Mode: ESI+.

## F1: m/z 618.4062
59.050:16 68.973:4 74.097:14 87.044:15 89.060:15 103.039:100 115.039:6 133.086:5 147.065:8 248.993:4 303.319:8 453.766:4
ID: Peaks explained: 103.039 C4H7O3+, 87.044 C4H7O2+, 59.050 C3H7O+. C28H60NO13+; most likely C28H56O13 as [M+NH4]+. No structure assigned. Retention 6.4 min.

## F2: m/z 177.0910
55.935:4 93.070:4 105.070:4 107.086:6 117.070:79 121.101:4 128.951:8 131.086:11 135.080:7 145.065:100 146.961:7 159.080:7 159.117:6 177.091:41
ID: The ion is C11H13O2+. Retention 6.4 min.

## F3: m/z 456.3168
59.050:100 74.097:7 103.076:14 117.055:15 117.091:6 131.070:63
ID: C21H46NO9+; most likely C21H42O9 as [M+NH4]+. No structure assigned. Retention 6.4 min.
Possible structures for C21H42O9 [M+NH4]+ (probability): CC(O)COC(C)COC(C)COC(C)COC(C)COC(C)COC(C)C(=O)O (in silico): 6%; CC(O)COC(C)COC(C)COC(C)COC(C)COC(C)COCCC(=O)O: 4%; something else: 90%

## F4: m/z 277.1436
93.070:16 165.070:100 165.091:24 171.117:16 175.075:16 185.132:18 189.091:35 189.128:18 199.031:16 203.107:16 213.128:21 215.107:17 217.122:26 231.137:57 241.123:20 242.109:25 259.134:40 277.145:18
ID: The ion is C16H21O4+. Retention 6.4 min.
Possible structures for C16H20O4 [M+H]+ (probability): CC1=C(C)C(=O)C(CCC2(C)CCC(=O)O2)=C(C)C1=O: 9%; CC(=CCC1=C(C)C(=O)C(C)=C(C)C1=O)CCC(=O)O: 5%; CC1=C2CC3(C)C(=CC(O)C(O)C3C)C(C)=C2OC1=O: 4%; something else: 82%

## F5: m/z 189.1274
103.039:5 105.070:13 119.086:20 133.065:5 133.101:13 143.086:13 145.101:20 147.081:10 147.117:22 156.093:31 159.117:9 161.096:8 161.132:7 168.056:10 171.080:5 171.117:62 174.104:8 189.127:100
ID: Assigned ions: 171.117 C13H15+, 147.117 C11H15+, 145.101 C11H13+, 119.086 C9H11+. The ion is C13H17O+. Retention 6.4 min.

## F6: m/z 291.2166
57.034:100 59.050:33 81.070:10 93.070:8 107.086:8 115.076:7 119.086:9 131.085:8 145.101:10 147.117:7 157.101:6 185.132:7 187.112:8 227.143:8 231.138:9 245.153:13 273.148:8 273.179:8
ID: C15H31O5+; most likely C15H30O5 as [M+H]+. No structure assigned. Retention 6.5 min.
Possible structures for C15H30O5 [M+H]+ (probability): C=CCOCC(C)OCC(C)OCC(C)OCC(C)O: 32%; something else: 68%

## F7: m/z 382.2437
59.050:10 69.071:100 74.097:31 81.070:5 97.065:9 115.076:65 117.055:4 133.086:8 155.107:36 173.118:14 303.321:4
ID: Assigned ions: 115.076 C6H11O2+, 69.071 C5H9+. The ion is C17H36NO8+. Retention 6.5 min.

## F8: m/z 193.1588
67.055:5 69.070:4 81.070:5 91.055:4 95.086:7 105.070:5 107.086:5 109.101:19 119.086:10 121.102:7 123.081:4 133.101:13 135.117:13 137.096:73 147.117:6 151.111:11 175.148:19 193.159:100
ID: Assigned ions: 175.148 C13H19+, 137.096 C9H13O+, 109.101 C8H13+. The ion is C13H21O+. Retention 6.6 min.

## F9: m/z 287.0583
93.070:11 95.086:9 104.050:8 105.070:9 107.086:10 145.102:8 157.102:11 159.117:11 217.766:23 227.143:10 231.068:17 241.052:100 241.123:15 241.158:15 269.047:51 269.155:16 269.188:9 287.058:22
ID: The ion is C15H12ClN2O2+. Retention 6.6 min.

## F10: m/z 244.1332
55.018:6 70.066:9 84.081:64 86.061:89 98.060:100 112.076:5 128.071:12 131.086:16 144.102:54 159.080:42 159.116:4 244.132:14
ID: Main product ions: 98.060 C5H8NO+, 86.061 C4H8NO+. The ion is C15H18NO2+. Retention 6.7 min.

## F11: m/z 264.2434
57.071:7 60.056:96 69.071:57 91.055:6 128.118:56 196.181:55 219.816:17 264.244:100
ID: C16H30N3+; most likely C16H29N3 as [M+H]+. No structure assigned. Retention 6.7 min.
Possible structures for C16H29N3 [M+H]+ (probability): 1,2,3-tris(3-methylbut-2-enyl)guanidine, CC(C)=CCN=C(NCC=C(C)C)NCC=C(C)C: 15%; CC(C)=CCNC(=N)N(CC=C(C)C)CC=C(C)C (in silico): 4%; something else: 81%

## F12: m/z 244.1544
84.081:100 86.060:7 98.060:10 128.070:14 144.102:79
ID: The ion is C12H22NO4+. Likely class: Piperidines. Retention 6.7 min.

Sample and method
Source given for the study: environmental samples
MS platform: Q Exactive HF
Preparation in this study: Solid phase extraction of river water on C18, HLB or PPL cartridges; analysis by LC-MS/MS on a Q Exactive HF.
Material: river water dissolved organic matter
Extract: HLB solid phase extraction
Data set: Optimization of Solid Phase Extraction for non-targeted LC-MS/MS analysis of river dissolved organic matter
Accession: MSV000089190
